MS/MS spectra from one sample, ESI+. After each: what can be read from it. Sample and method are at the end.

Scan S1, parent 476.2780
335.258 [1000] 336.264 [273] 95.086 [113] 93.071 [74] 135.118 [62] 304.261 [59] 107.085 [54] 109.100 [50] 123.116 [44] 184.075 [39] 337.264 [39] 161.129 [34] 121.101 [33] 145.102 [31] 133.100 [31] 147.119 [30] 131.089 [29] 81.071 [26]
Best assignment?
Lipid: LPE 18:3 (C23H42NO7P, [M+H]+). Double-bond position and branching are not determined. Eluted at 383 s.
Annotated peaks: 335.258: C21H35O3+ | 123.116: C9H15+ | 109.100: C8H13+ | 107.085: C8H11+ | 95.086: C7H11+ | 93.071: C7H9+

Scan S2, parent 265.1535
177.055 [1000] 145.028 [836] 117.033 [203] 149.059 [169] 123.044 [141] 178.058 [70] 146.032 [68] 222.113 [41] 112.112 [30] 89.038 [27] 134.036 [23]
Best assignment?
Putatively Feruloylputrescine (C14H20N2O3, [M+H]+): COc1cc(C=CC(=O)NCCCCN)ccc1O. Compound class: Phenylpropanoids and polyketides / Cinnamic acids and derivatives. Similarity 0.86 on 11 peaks. Eluted at 113 s.
Annotated peaks: 177.055: C10H9O3+ feruloyl acylium | 149.059: C9H9O2+ | 145.028: C9H5O2+ | 117.033: C8H5O+ | 89.038: C7H5+

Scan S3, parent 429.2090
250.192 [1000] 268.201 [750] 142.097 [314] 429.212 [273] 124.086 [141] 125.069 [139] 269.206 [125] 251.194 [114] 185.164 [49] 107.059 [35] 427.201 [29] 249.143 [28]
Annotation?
No annotation. Eluted at 221 s.

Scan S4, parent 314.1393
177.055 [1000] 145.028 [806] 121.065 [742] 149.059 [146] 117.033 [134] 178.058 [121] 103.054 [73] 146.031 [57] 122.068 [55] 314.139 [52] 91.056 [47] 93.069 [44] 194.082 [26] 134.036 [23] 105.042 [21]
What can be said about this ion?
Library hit: feruloyltyramine; C18H19NO4; [M+H]+; c1cc(O)c(OC)cc1C=CC(=O)NCCc1ccc(O)cc1. Isomers are not excluded. (Benzenoids > Phenols). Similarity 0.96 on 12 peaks. Eluted at 266 s.
Annotated peaks: 314.139: C18H20NO4+ (precursor) | 194.082: C10H12NO3+ | 177.055: C10H9O3+ feruloyl acylium | 149.059: C9H9O2+ | 145.028: C9H5O2+ | 121.065: C8H9O+ | 117.033: C8H5O+ | 103.054: C8H7+ | 93.069: C7H9+

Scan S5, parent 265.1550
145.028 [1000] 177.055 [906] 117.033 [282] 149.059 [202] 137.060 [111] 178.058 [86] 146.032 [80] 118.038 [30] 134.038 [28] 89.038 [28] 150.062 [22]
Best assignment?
[M+H]+ of Feruloylputrescine (C14H20N2O3); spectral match. COc1cc(C=CC(=O)NCCCCN)ccc1O. Compound class: Phenylpropanoids and polyketides > Cinnamic acids and derivatives. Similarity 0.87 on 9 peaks. Eluted at 64 s.
Annotated peaks: 177.055: C10H9O3+ feruloyl acylium | 149.059: C9H9O2+ | 145.028: C9H5O2+ | 117.033: C8H5O+ | 89.038: C7H5+

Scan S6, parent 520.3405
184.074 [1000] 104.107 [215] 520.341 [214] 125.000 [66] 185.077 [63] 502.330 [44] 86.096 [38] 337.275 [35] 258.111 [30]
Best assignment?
lysophosphatidylcholine; LPC 18:2; C26H50NO7P; [M+H]+. Double-bond position and branching are not determined. Eluted at 409 s.
Annotated peaks: 520.341: C26H51NO7P+ (precursor) | 502.330: C26H49NO6P+ loss of H2O | 184.074: C5H15NO4P+ | 125.000: C2H6O4P+ | 104.107: C5H14NO+

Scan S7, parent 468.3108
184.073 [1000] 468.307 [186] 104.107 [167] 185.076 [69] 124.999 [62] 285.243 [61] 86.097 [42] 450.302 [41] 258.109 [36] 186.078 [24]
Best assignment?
Lipid: LPC 14:0 (C22H46NO7P, [M+H]+). The spectrum gives chain length, not branching or attachment site. Eluted at 385 s.
Annotated peaks: 468.307: C22H47NO7P+ (precursor) | 285.243: C17H33O3+ | 184.073: C5H15NO4P+ | 124.999: C2H6O4P+ | 104.107: C5H14NO+ | 86.097: C5H12N+

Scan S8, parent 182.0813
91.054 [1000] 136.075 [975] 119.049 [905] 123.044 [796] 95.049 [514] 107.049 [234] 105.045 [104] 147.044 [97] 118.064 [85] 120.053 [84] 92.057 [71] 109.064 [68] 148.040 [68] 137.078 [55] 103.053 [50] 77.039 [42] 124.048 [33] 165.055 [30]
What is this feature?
[M+H]+, C9H11NO3, NC(Cc1ccc(O)cc1)C(=O)O, Tyrosine [level 2]. Class: Carboxylic acids and derivatives. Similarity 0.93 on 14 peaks. Eluted at 21 s.
Annotated peaks: 147.044: C9H7O2+ loss of H2O + NH3 | 136.075: C8H10NO+ tyrosine immonium | 123.044: C7H7O2+ loss of C2H5NO | 119.049: C8H7O+ loss of CH5NO2 | 118.064: C8H8N+ loss of CH2O2 + H2O | 107.049: C7H7O+ hydroxybenzyl | 103.053: C8H7+ loss of CH5NO3 | 95.049: C6H7O+ loss of C3H5NO2 | 91.054: C7H7+ benzyl/tropylium | 77.039: C6H5+ phenyl

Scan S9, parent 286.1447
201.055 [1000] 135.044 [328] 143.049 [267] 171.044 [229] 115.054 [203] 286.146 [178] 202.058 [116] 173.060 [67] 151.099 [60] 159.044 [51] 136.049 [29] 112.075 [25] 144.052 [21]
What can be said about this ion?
Piperine, C17H19NO3, [M+H]+, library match (level 2). SMILES O=C(C=CC=Cc1ccc2c(c1)OCO2)N1CCCCC1. (Alkaloids and derivatives). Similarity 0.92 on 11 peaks. Eluted at 362 s.
Annotated peaks: 286.146: C17H20NO3+ (precursor) | 201.055: C12H9O3+ loss of C5H11N | 173.060: C11H9O2+ | 171.044: C11H7O2+ | 159.044: C10H7O2+ | 143.049: C10H7O+ | 135.044: C8H7O2+ | 115.054: C9H7+ | 112.075: C6H10NO+

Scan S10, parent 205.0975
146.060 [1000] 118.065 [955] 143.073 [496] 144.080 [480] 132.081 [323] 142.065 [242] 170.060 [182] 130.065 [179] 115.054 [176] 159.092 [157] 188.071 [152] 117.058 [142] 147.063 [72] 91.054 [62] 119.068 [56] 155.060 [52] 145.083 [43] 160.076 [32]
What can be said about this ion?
Neutral formula C11H12N2O2 ([M+H]+); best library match Tryptophan, SMILES NC(Cc1c[nH]c2ccccc12)C(=O)O. Belongs to Organoheterocyclic compounds > Indoles and derivatives. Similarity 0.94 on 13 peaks. Eluted at 53 s.
Annotated peaks: 188.071: C11H10NO2+ loss of NH3 | 170.060: C11H8NO+ loss of H2O + NH3 | 159.092: C10H11N2+ tryptophan immonium | 146.060: C9H8NO+ loss of C2H5NO | 144.080: C10H10N+ loss of CH3NO2 | 143.073: C10H9N+• | 142.065: C10H8N+ loss of CH5NO2 | 132.081: C9H10N+ loss of C2H3NO2 | 130.065: C9H8N+ indolylmethyl (quinolinium) | 118.065: C8H8N+ loss of C3H5NO2 | 115.054: C9H7+ loss of C2H6N2O2 | 91.054: C7H7+

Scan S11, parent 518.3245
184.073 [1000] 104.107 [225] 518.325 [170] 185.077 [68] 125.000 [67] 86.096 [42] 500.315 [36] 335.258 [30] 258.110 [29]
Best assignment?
Level 3: LPC 18:3 | C26H48NO7P | [M+H]+. Eluted at 391 s.
Annotated peaks: 518.325: C26H49NO7P+ (precursor) | 184.073: C5H15NO4P+ | 125.000: C2H6O4P+ | 104.107: C5H14NO+ | 86.096: C5H12N+

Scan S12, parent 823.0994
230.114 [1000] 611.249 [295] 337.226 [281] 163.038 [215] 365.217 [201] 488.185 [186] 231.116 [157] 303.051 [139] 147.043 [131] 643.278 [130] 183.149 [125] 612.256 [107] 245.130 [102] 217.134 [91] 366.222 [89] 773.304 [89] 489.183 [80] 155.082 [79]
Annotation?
No annotation. Eluted at 271 s.

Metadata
Source given for the study: food metagenome
Acquired on: maXis
Sample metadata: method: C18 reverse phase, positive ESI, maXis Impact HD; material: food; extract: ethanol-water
Project: GFOP - Food - Plate1-26;28
